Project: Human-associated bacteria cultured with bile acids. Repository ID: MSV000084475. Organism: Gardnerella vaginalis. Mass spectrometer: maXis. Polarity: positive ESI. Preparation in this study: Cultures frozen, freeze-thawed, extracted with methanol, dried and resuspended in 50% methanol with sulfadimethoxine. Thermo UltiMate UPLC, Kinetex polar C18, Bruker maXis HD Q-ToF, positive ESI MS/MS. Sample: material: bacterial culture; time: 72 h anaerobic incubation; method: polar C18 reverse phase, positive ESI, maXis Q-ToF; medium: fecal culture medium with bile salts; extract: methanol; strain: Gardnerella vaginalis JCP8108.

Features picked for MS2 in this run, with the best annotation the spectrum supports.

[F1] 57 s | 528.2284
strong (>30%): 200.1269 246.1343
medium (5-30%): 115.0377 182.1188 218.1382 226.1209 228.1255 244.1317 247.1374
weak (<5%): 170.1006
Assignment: Ion formula C21H38NO14+; adduct and structure open.
Peaks: 182.1188 C10H16NO2+; 218.1382 C10H20NO4+; 246.1343 C11H20NO5+

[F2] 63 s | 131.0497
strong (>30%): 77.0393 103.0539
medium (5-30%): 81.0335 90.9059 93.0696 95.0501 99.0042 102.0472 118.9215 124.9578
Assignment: Ion formula C9H7O+; adduct and structure open.
Peaks: 77.0393 C6H5+ (loss of C3H2O); 81.0335 C5H5O+ (loss of C4H2); 102.0472 C8H6+•; 103.0539 C8H7+ (loss of CO)

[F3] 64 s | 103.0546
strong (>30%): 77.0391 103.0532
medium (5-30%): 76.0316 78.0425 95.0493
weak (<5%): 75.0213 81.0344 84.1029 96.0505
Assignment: Ion formula C8H7+; adduct and structure open.
Peaks: 77.0391 C6H5+ (loss of C2H2)

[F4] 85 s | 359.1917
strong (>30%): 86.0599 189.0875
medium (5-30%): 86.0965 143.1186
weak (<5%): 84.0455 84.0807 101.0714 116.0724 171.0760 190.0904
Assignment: Likely formula C15H26N4O6 ([M+H]+, ion C15H27N4O6+).
Ranked candidates for C15H26N4O6 [M+H]+: CC(C)CC(NC(=O)CN)C(=O)N1CC(O)CC1C(=O)NCC(=O)O (in silico), p=0.10; CCC(C)C(NC(=O)CN)C(=O)N1CC(O)CC1C(=O)NCC(=O)O (in silico), p=0.04; other, p=0.86
Peaks: 84.0807 C5H10N+; 86.0599 C4H8NO+; 86.0965 C5H12N+; 143.1186 C7H15N2O+; 189.0875 C7H13N2O4+ (loss of C8H14N2O2)

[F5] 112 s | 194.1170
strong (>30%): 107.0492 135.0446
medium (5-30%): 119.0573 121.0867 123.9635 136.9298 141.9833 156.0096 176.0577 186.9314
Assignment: Ion formula C11H16NO2+; adduct and structure open.
Peaks: 107.0492 C7H7O+ (loss of C4H9NO); 135.0446 C8H7O2+ (loss of C3H9N)

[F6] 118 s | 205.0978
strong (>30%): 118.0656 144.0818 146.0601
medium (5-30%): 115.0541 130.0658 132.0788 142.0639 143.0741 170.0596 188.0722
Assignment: [M+H]+ of Tryptophan (C11H12N2O2); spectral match. NC(Cc1c[nH]c2ccccc12)C(=O)O.
Peaks: 115.0541 C9H7+ (loss of C2H6N2O2); 118.0656 C8H8N+ from *c1c[nH]c2ccccc12; 130.0658 C9H8N+ indolylmethyl (quinolinium); 143.0741 C10H9N+•; 144.0818 C10H10N+ (loss of CH3NO2); 146.0601 C9H8NO+ (loss of C2H5NO); 170.0596 C11H8NO+ (loss of H2O + NH3); 188.0722 C11H10NO2+ (loss of NH3)

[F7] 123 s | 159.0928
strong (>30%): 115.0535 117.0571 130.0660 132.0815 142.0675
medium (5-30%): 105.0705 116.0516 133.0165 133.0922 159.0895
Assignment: Likely formula C10H10N2 ([M+H]+, ion C10H11N2+). Likely class: Indoles and derivatives.
Ranked candidates for C10H10N2 [M+H]+: 1,2,3,4-tetrahydropyrrolo[2,3-b]indole, c1ccc2c3c([nH]c2c1)NCC3, p=0.39; 3-(aziridin-2-yl)-1H-indole, c1ccc2c(C3CN3)c[nH]c2c1, p=0.10; 2-(1H-indol-3-yl)ethanimine, N=CCc1c[nH]c2ccccc12, p=0.06; other, p=0.45
Peaks: 105.0705 C8H9+ (loss of C2H2N2); 115.0535 C9H7+ (loss of CH4N2); 117.0571 C8H7N+•; 130.0660 C9H8N+ (loss of CH3N); 132.0815 C9H10N+ (loss of HCN)

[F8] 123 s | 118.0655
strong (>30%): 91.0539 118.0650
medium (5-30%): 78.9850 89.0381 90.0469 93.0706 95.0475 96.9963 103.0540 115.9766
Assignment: Ion formula C8H8N+; adduct and structure open.
Peaks: 89.0381 C7H5+ (loss of CH3N); 90.0469 C7H6+•; 91.0539 C7H7+ (loss of HCN); 118.0650 precursor

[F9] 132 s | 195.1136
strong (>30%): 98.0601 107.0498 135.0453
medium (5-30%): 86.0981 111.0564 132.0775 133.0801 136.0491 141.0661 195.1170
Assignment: Ion formula C10H15N2O2+; adduct and structure open.
Peaks: 98.0601 C5H8NO+ (loss of C5H7NO); 107.0498 C7H7O+ (loss of C3H8N2O); 111.0564 C5H7N2O+ (loss of C5H8O); 135.0453 C8H7O2+ (loss of C2H8N2); 141.0661 C6H9N2O2+ (loss of C4H6)

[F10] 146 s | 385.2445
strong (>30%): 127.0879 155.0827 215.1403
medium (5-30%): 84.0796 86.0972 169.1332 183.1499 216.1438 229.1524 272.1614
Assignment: Likely formula C18H32N4O5 ([M+H]+, ion C18H33N4O5+). Likely class: Polypeptides.
Ranked candidates for C18H32N4O5 [M+H]+: CC(C)CC(N)C(=O)NCC(=O)N1CCCC1C(=O)NC(C(=O)O)C(C)C (in silico), p=0.09; CCC(C)C(N)C(=O)NCC(=O)N1CCCC1C(=O)NC(C(=O)O)C(C)C (in silico), p=0.06; other, p=0.85
Peaks: 86.0972 C5H12N+; 127.0879 C6H11N2O+; 155.0827 C7H11N2O2+; 169.1332 C9H17N2O+; 183.1499 C10H19N2O+; 215.1403 C10H19N2O3+ (loss of C8H14N2O2); 272.1614 C12H22N3O4+ (loss of C6H11NO)

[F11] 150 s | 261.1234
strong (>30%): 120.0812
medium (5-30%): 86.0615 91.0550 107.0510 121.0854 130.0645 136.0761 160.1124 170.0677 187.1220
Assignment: Ion formula C14H17N2O3+; adduct and structure open. Likely class: Carboxylic acids and derivatives.
Peaks: 91.0550 C7H7+ (loss of C7H10N2O3); 120.0812 C8H10N+ (loss of C6H7NO3); 130.0645 C9H8N+ (loss of C5H9NO3); 136.0761 C8H10NO+ (loss of C6H7NO2); 160.1124 C11H14N+ (loss of C3H3NO3)

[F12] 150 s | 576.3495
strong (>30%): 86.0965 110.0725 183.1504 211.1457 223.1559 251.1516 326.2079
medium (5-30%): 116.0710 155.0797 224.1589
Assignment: Likely formula C28H45N7O6 ([M+H]+, ion C28H46N7O6+). Likely class: Polypeptides.
Ranked candidates for C28H45N7O6 [M+H]+: CC(C)CC(NC(=O)C1CCCN1C(=O)C(CC(C)C)NC(=O)C(N)Cc1cnc[nH]1)C(=O)N1CCCC1C(=O)O, p=0.05; CCC(C)C(NC(=O)C1CCCN1C(=O)C(NC(=O)C(N)Cc1cnc[nH]1)C(C)CC)C(=O)N1CCCC1C(=O)O (in silico), p=0.04; CC(C)CC(N)C(=O)NC(Cc1cnc[nH]1)C(=O)N1CCCC1C(=O)NC(CC(C)C)C(=O)N1CCCC1C(=O)O (in silico), p=0.03; other, p=0.88
Peaks: 86.0965 C5H12N+; 110.0725 C5H8N3+; 116.0710 C5H10NO2+; 155.0797 C5H9N5O+•; 183.1504 C10H19N2O+; 211.1457 C11H19N2O2+; 251.1516 C12H19N4O2+

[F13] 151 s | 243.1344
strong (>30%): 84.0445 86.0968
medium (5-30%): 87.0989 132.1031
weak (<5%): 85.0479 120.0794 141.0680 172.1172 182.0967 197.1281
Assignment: Ion formula C11H19N2O4+; adduct and structure open. Likely class: Carboxylic acids and derivatives.
Ranked candidates for C11H18N2O4 [M+H]+: Pyroglutamylleucine, CC(C)CC(NC(=O)C1CCC(=O)N1)C(=O)O, p=0.23; PyroglutamylIsoleucine, CCC(C)C(NC(=O)C1CCC(=O)N1)C(=O)O, p=0.07; other, p=0.70
Peaks: 84.0445 C4H6NO+ (loss of C7H13NO3); 86.0968 C5H12N+ (loss of C6H7NO4); 132.1031 C6H14NO2+ (loss of C5H5NO2)

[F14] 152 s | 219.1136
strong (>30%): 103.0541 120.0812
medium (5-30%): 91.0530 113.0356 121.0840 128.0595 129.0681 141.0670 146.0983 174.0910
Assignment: Likely formula C12H14N2O2 ([M+H]+, ion C12H15N2O2+).
Ranked candidates for C12H14N2O2 [M+H]+: Cyclo(L-Phe-Ala), CC1NC(=O)C(Cc2ccccc2)NC1=O, p=0.45; other, p=0.55
Peaks: 103.0541 C8H7+ (loss of C4H8N2O2); 113.0356 C4H5N2O2+ (loss of C8H10); 120.0812 C8H10N+ (loss of C4H5NO2); 141.0670 C6H9N2O2+ (loss of C6H6); 174.0910 C11H12NO+ (loss of CH3NO)

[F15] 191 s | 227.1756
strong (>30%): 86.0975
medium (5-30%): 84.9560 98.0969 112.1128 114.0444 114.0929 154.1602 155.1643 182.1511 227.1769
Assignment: Ion formula C12H23N2O2+; adduct and structure open. Likely class: Carboxylic acids and derivatives.
Ranked candidates: Leucylleucine, CC(C)CC(N)C(=O)NC(CC(C)C)C(=O)O as [M+H-H2O]+, p=0.26; Cyclo(L-leucyl-leucyl), CC(C)CC1NC(=O)C(CC(C)C)NC1=O as [M+H]+, p=0.09; Cyclo-(Leu-Ile), CCC(C)C1N=C(O)C(CC(C)C)N=C1O as [M+H]+, p=0.08; other, p=0.57
Peaks: 86.0975 C5H12N+ (loss of C7H11NO2); 98.0969 C6H12N+ (loss of C6H11NO2); 112.1128 C7H14N+ (loss of C5H9NO2); 154.1602 C10H20N+ (loss of C2H3NO2); 227.1769 precursor

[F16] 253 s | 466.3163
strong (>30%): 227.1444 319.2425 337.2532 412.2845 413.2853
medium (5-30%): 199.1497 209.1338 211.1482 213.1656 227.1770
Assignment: Formula C26H43NO6, ion [M+H]+. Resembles glycocholic acid (C1C(O)C2C(CC(O)C3(C)C(C(C)CCC(=O)NCC(=O)O)CCC23)C2(C)CCC(O)CC12) but not peak for peak; possibly an isomer.
Peaks: 199.1497 C15H19+; 209.1338 C16H17+; 211.1482 C16H19+; 213.1656 C16H21+; 227.1444 C16H19O+; 319.2425 C24H31+ (loss of C2H13NO6); 337.2532 C24H33O+ (loss of C2H11NO5); 412.2845 C26H38NO3+ (loss of 3 H2O)

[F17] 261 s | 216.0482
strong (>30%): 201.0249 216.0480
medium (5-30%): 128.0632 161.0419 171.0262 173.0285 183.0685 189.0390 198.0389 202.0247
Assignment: Likely formula C12H9NOS ([M+H]+, ion C12H10NOS+).
Peaks: 128.0632 C10H8+•; 161.0419 C10H9S+ (loss of C2HNO); 171.0262 C11H7S+ (loss of CH3NO); 198.0389 C12H8NS+ (loss of H2O); 201.0249 C11H7NOS+•; 216.0480 precursor

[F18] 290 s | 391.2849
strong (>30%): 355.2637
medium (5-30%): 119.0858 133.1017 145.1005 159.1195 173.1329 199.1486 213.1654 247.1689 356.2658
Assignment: [M+H-H2O]+ of cholic acid (C24H40O5); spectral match. CC(CCC(=O)O)C1CCC2C3C(O)CC4CC(O)CCC4(C)C3CC(O)C12C Could also be CC(CCC(=O)O)C1CCC2(O)C3C(O)CC4CC(O)CCC4(C)C3CCC12C. (Lipids and lipid-like molecules / Steroids and steroid derivatives).
Peaks: 119.0858 C9H11+; 133.1017 C10H13+; 145.1005 C11H13+; 173.1329 C13H17+; 199.1486 C15H19+ (loss of C9H20O4); 213.1654 C16H21+ (loss of C8H18O4); 247.1689 C16H23O2+ (loss of C8H16O2); 355.2637 C24H35O2+ (loss of 2 H2O)

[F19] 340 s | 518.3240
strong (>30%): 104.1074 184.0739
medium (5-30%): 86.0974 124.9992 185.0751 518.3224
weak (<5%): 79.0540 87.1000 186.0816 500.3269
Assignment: lysophosphatidylcholine; LPC 18:3; C26H48NO7P; [M+H]+. Double-bond position and branching are not determined.
Peaks: 86.0974 C5H12N+; 104.1074 C5H14NO+; 124.9992 C2H6O4P+; 184.0739 C5H15NO4P+; 518.3224 precursor

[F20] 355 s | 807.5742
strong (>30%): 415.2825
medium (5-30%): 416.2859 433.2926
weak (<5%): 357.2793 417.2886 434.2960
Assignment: Ion formula C48H80NaO8+; adduct and structure open.

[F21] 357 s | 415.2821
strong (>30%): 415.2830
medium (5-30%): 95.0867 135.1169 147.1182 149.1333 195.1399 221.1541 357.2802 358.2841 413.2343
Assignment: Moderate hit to ChenoDeoxyCholic acid, CC(CCC(=O)O)C1CCC2C3C(O)CC4CC(O)CCC4(C)C3CCC12C; C24H40O4 as [M+Na]+. The formula is firmer than the structure. Could also be Isodeoxycholic acid (CC(CCC(=O)O)C1CCC2C3C(O)CC4CCCCC4(C)C3CC(O)C12C). Class: Lipids and lipid-like molecules > Steroids and steroid derivatives. May be an in-source fragment of F20.
Peaks: 95.0867 C7H11+; 135.1169 C10H15+; 147.1182 C11H15+; 149.1333 C11H17+; 221.1541 C14H21O2+ (loss of C10H19NaO2); 357.2802 C24H37O2+ (loss of H3NaO2); 415.2830 precursor

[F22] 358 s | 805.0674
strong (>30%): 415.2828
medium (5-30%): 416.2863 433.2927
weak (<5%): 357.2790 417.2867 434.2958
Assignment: No annotation.

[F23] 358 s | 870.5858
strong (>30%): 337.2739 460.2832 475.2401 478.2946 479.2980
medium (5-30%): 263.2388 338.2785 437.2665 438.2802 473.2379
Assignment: Unknown.

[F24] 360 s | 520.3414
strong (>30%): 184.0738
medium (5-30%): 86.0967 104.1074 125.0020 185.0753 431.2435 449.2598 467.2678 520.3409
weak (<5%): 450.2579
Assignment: Level 3: LPC 18:2 | C26H50NO7P | [M+H]+.
Peaks: 86.0967 C5H12N+; 104.1074 C5H14NO+; 184.0738 C5H15NO4P+; 520.3409 precursor

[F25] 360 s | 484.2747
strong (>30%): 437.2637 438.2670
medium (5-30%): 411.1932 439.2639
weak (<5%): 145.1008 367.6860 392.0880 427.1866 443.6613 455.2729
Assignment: Not annotated.

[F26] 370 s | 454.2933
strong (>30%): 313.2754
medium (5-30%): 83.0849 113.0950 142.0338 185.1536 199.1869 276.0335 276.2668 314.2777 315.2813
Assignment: LPE 16:0, C21H44NO7P, [M+H]+; lysophosphatidylethanolamine by its class-specific fragments.
Peaks: 83.0849 C6H11+; 185.1536 C11H21O2+; 313.2754 C19H37O3+ (loss of C2H8NO4P)

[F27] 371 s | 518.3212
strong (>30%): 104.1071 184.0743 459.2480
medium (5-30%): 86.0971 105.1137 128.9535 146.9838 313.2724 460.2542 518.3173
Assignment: Tentative: LPC 16:0 (C24H50NO7P, [M+Na]+).
Peaks: 86.0971 C5H12N+; 104.1071 C5H14NO+; 146.9838 C4H4O4P+; 313.2724 C19H37O3+; 459.2480 C21H41NaO7P+ (loss of C3H9N); 518.3173 precursor

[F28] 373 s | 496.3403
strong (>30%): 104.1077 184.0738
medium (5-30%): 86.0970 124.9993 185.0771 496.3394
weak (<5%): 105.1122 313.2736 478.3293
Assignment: [M+H]+ of LPC 16:0, C24H50NO7P (rule-based lipid annotation).
Peaks: 86.0970 C5H12N+; 104.1077 C5H14NO+; 124.9993 C2H6O4P+; 184.0738 C5H15NO4P+; 313.2736 C19H37O3+ (loss of C5H14NO4P); 496.3394 precursor

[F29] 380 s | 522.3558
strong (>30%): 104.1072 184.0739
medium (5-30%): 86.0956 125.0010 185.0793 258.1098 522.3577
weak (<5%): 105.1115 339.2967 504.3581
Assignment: Level 3: LPC 18:1 | C26H52NO7P | [M+H]+.
Peaks: 86.0956 C5H12N+; 104.1072 C5H14NO+; 125.0010 C2H6O4P+; 184.0739 C5H15NO4P+; 258.1098 C8H21NO6P+; 522.3577 precursor
